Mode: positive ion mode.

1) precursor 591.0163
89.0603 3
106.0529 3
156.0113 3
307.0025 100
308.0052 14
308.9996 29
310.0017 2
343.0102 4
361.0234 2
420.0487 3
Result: Composition C20H18Cl2N8NaO4S2+; not identified further. Class: Benzene and substituted derivatives. Estimated probability 0.97. It comes off at 171 s.

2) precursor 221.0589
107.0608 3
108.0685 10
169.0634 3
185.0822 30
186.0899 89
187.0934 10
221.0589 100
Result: Likely formula C10H9ClN4 ([M+H]+, ion C10H10ClN4+). Estimated probability 0.98. It comes off at 172 s.
Fragment ions: m/z 108.0685 C6H8N2+•; m/z 185.0822 C10H9N4+ loss of HCl; m/z 186.0899 C10H10N4+•; m/z 221.0589 C10H10ClN4+ (precursor)
Candidates for C10H9ClN4 [M+H]+, with the chance of each: 4-N-(6-chloropyridazin-3-yl)benzene-1,4-diamine, Nc1ccc(Nc2ccc(Cl)nn2)cc1 0.15; 4-N-(5-chloropyrimidin-2-yl)benzene-1,4-diamine, Nc1ccc(Nc2ncc(Cl)cn2)cc1 0.04; Nc1ccc(Nc2nccc(Cl)n2)cc1 (in silico) 0.03; something else 0.78

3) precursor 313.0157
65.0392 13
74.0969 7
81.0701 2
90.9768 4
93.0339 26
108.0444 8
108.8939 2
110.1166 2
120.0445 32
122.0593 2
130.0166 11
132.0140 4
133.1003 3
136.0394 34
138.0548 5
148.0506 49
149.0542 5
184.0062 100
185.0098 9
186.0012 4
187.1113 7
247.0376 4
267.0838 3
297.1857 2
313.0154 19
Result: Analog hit: Sulfaclozine | Nc1ccc(S(=O)(=O)Nc2cncc(Cl)n2)cc1 | [M+H]+ | delta +27.9949 | +CO. So [M+H]+ of C11H9ClN4O3S. The formula is firmer than the structure. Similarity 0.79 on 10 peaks. It comes off at 176 s.
Fragment ions: m/z 65.0392 C5H5+; m/z 93.0339 C6H5O+; m/z 108.0444 C6H6NO+; m/z 120.0445 C7H6NO+; m/z 130.0166 C4H5ClN3+; m/z 136.0394 C7H6NO2+; m/z 138.0548 C7H8NO2+; m/z 148.0506 C7H6N3O+; m/z 184.0062 C7H6NO3S+; m/z 247.0376 C11H8ClN4O+ loss of H2O2S; m/z 313.0154 C11H10ClN4O3S+ (precursor)

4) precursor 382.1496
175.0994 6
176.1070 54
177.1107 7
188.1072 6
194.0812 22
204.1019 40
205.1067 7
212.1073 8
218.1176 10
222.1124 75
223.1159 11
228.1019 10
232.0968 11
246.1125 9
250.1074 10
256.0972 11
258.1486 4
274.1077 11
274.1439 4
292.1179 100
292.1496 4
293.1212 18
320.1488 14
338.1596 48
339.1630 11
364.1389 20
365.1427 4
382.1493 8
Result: Likely formula C18H23NO8 ([M+H]+, ion C18H24NO8+). Estimated probability 0.86. It comes off at 185 s.
Fragment ions: m/z 176.1070 C11H14NO+; m/z 188.1072 C12H14NO+; m/z 194.0812 C10H12NO3+; m/z 204.1019 C12H14NO2+; m/z 212.1073 C14H14NO+; m/z 218.1176 C13H16NO2+; m/z 222.1124 C12H16NO3+; m/z 228.1019 C14H14NO2+; m/z 232.0968 C13H14NO3+; m/z 246.1125 C14H16NO3+; m/z 250.1074 C13H16NO4+; m/z 256.0972 C15H14NO3+; m/z 274.1077 C15H16NO4+; m/z 292.1179 C15H18NO5+ loss of C3H6O3; m/z 320.1488 C17H22NO5+ loss of CH2O3; m/z 338.1596 C17H24NO6+ loss of CO2; m/z 364.1389 C18H22NO7+ loss of H2O; m/z 382.1493 C18H24NO8+ (precursor)

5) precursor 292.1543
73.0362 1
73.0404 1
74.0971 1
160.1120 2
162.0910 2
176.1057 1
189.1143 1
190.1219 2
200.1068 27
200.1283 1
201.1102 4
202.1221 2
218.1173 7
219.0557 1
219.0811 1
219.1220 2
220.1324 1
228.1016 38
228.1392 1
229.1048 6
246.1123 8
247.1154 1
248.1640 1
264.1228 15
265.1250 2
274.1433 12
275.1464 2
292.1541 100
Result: Likely formula C16H21NO4 ([M+H]+, ion C16H22NO4+). Estimated probability 0.95. It comes off at 187 s.
Fragment ions: m/z 160.1120 C11H14N+; m/z 162.0910 C10H12NO+; m/z 200.1068 C13H14NO+ loss of C3H8O3; m/z 202.1221 C13H16NO+ loss of C3H6O3; m/z 218.1173 C13H16NO2+ loss of C3H6O2; m/z 228.1016 C14H14NO2+ loss of C2H8O2; m/z 246.1123 C14H16NO3+ loss of C2H6O; m/z 264.1228 C14H18NO4+ loss of C2H4; m/z 274.1433 C16H20NO3+ loss of H2O; m/z 292.1541 C16H22NO4+ (precursor)

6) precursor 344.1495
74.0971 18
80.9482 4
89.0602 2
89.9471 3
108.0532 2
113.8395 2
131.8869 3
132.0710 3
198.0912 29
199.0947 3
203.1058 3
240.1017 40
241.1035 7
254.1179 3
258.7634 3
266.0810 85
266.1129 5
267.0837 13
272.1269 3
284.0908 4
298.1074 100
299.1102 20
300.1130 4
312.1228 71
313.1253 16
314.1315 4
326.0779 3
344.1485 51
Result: Likely formula C19H21NO5 ([M+H]+, ion C19H22NO5+). Estimated probability 0.91. It comes off at 192 s.
Fragment ions: m/z 74.0971 C4H12N+; m/z 198.0912 C13H12NO+; m/z 240.1017 C15H14NO2+; m/z 266.0810 C16H12NO3+ loss of C3H10O2; m/z 298.1074 C17H16NO4+ loss of C2H6O; m/z 312.1228 C18H18NO4+ loss of CH4O; m/z 344.1485 C19H22NO5+ (precursor)

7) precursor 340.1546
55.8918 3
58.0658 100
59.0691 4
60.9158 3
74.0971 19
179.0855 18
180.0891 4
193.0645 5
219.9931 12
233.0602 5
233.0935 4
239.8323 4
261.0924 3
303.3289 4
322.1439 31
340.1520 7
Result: Composition C20H22NO4+; not identified further. Estimated probability 0.97. It comes off at 193 s.
Fragment ions: m/z 58.0658 C3H8N+; m/z 74.0971 C4H12N+; m/z 179.0855 C14H11+; m/z 193.0645 C14H9O+; m/z 322.1439 C20H20NO3+ loss of H2O; m/z 340.1520 C20H22NO4+ (precursor)

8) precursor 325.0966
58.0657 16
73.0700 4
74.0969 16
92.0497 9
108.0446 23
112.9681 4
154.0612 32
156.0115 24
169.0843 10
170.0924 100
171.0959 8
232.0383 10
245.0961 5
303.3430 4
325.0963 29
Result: Likely formula C13H16N4O4S ([M+H]+, ion C13H17N4O4S+). Class: Benzene and substituted derivatives. Estimated probability 0.95. It comes off at 196 s.
Fragment ions: m/z 58.0657 C3H8N+; m/z 74.0969 C4H12N+; m/z 92.0497 C6H6N+; m/z 108.0446 C6H6NO+; m/z 154.0612 C6H8N3O2+; m/z 156.0115 C6H6NO2S+; m/z 169.0843 C7H11N3O2+•; m/z 170.0924 C7H12N3O2+; m/z 232.0383 C7H10N3O4S+ loss of C6H7N; m/z 325.0963 C13H17N4O4S+ (precursor)
Candidates for C13H16N4O4S [M+H]+, with the chance of each: COc1nc(C)nc(NS(=O)(=O)c2ccc(N)cc2)c1OC (in silico) 0.18; COc1cc(N(C)S(=O)(=O)c2ccc(N)cc2)nc(OC)n1 0.04; something else 0.78

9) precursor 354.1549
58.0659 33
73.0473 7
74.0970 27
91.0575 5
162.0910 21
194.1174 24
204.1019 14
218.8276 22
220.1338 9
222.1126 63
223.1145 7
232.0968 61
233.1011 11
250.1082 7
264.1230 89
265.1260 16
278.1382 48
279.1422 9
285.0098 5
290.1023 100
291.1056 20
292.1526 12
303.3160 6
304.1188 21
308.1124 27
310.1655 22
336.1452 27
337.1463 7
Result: Likely formula C17H23NO7 ([M+H]+, ion C17H24NO7+). Estimated probability 0.83. It comes off at 199 s.
Fragment ions: m/z 58.0659 C3H8N+; m/z 74.0970 C4H12N+; m/z 162.0910 C10H12NO+; m/z 194.1174 C11H16NO2+; m/z 204.1019 C12H14NO2+; m/z 220.1338 C13H18NO2+; m/z 222.1126 C12H16NO3+; m/z 232.0968 C13H14NO3+; m/z 250.1082 C13H16NO4+; m/z 264.1230 C14H18NO4+ loss of C3H6O3; m/z 278.1382 C15H20NO4+ loss of C2H4O3; m/z 290.1023 C15H16NO5+ loss of C2H8O2; m/z 304.1188 C16H18NO5+ loss of CH6O2; m/z 308.1124 C15H18NO6+ loss of C2H6O; m/z 310.1655 C16H24NO5+ loss of CO2; m/z 336.1452 C17H22NO6+ loss of H2O

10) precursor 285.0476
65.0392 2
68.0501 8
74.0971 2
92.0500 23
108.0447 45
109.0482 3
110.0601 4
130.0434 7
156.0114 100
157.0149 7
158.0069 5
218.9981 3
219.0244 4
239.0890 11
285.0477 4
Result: Sulfaethidole, C10H12N4O2S2, [M+H]+, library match (level 2). SMILES CCc1nnc(NS(=O)(=O)c2ccc(N)cc2)s1. (Benzene and substituted derivatives). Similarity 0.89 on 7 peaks. It comes off at 200 s.
Fragment ions: m/z 65.0392 C5H5+; m/z 68.0501 C4H6N+; m/z 92.0500 C6H6N+ (*c1ccc(N)cc1); m/z 108.0447 C6H6NO+; m/z 110.0601 C6H8NO+; m/z 130.0434 C4H8N3S+ (*Nc1nnc(CC)s1); m/z 156.0114 C6H6NO2S+ (*S(=O)(=O)c1ccc(N)cc1); m/z 285.0477 C10H13N4O2S2+ (precursor)

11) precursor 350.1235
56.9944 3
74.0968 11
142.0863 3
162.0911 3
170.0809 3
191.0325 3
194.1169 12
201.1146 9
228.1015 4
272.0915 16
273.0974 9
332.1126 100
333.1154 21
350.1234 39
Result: Tentative composition C17H20NO7+. This ion alone may not settle the call. Estimated probability 0.73. It comes off at 206 s.
Fragment ions: m/z 74.0968 C4H12N+; m/z 272.0915 C15H14NO4+ loss of C2H6O3; m/z 273.0974 C12H17O7+ loss of C5H3N; m/z 332.1126 C17H18NO6+ loss of H2O; m/z 350.1234 C17H20NO7+ (precursor)

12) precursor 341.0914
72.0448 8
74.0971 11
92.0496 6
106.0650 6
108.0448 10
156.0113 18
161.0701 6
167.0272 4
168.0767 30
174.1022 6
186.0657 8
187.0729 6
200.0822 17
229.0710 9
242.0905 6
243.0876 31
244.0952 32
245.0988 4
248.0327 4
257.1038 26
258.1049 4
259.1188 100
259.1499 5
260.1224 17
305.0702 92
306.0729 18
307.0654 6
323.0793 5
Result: Likely formula C13H16N4O5S ([M+H]+, ion C13H17N4O5S+). Estimated probability 0.97. It comes off at 206 s.
Fragment ions: m/z 72.0448 C3H6NO+; m/z 74.0971 C4H12N+; m/z 92.0496 C6H6N+; m/z 106.0650 C7H8N+; m/z 108.0448 C6H6NO+; m/z 156.0113 C6H6NO2S+; m/z 167.0272 C7H7N2OS+; m/z 168.0767 C7H10N3O2+; m/z 174.1022 C10H12N3+; m/z 186.0657 C10H8N3O+; m/z 200.0822 C11H10N3O+; m/z 243.0876 C12H11N4O2+ loss of CH6O3S; m/z 244.0952 C12H12N4O2+•; m/z 257.1038 C13H13N4O2+ loss of H4O3S; m/z 259.1188 C13H15N4O2+ loss of H2O3S; m/z 305.0702 C13H13N4O3S+ loss of 2 H2O

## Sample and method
Mass spectrometer: Q Exactive HF
Preparation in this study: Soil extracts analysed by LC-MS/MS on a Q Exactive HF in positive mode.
Run type: pooled QC
Dataset: Tuebingen Forest Soil Meta-Metabolome
MassIVE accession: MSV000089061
